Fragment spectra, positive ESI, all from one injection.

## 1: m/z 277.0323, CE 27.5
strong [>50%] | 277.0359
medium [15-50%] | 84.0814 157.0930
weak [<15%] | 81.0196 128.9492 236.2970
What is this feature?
No annotation.

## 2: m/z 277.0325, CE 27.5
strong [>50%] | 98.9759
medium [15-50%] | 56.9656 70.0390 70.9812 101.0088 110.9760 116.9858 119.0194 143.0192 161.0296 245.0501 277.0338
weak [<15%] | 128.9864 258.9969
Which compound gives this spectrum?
Unassigned.

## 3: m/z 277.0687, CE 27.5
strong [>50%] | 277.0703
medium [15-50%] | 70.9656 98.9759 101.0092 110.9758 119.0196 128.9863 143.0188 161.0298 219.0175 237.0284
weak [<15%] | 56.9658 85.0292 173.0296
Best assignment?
No annotation.

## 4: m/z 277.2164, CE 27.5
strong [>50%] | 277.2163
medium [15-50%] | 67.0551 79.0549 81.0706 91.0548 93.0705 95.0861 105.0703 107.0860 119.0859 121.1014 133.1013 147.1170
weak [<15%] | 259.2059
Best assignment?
Composition C18H29O2+; not identified further.
Peak assignments: m/z 67.0551 C5H7+; m/z 79.0549 C6H7+ (loss of C12H22O2); m/z 81.0706 C6H9+ (loss of C12H20O2); m/z 91.0548 C7H7+ (loss of C11H22O2); m/z 93.0705 C7H9+ (loss of C11H20O2); m/z 95.0861 C7H11+ (loss of C11H18O2); m/z 105.0703 C8H9+ (loss of C10H20O2); m/z 107.0860 C8H11+ (loss of C10H18O2); m/z 119.0859 C9H11+ (loss of C9H18O2); m/z 121.1014 C9H13+ (loss of C9H16O2); m/z 133.1013 C10H13+ (loss of C8H16O2); m/z 147.1170 C11H15+ (loss of C7H14O2); m/z 259.2059 C18H27O+ (loss of H2O); m/z 277.2163 C18H29O2+ precursor

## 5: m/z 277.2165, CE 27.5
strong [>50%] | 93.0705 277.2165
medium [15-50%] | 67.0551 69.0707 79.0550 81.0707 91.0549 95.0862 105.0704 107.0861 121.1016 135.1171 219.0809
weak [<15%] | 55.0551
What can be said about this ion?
Composition C18H29O2+; not identified further.
Peak assignments: m/z 55.0551 C4H7+; m/z 67.0551 C5H7+; m/z 69.0707 C5H9+; m/z 79.0550 C6H7+ (loss of C12H22O2); m/z 81.0707 C6H9+ (loss of C12H20O2); m/z 91.0549 C7H7+ (loss of C11H22O2); m/z 93.0705 C7H9+ (loss of C11H20O2); m/z 95.0862 C7H11+ (loss of C11H18O2); m/z 105.0704 C8H9+ (loss of C10H20O2); m/z 107.0861 C8H11+ (loss of C10H18O2); m/z 121.1016 C9H13+ (loss of C9H16O2); m/z 135.1171 C10H15+ (loss of C8H14O2); m/z 277.2165 C18H29O2+ precursor

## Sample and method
Source given for the study: Zanthoxylum armatum
MS platform: Q Exactive
Title: Reference metabolome of Zanthoxylum armatum, several tissues, redundant spectra removed
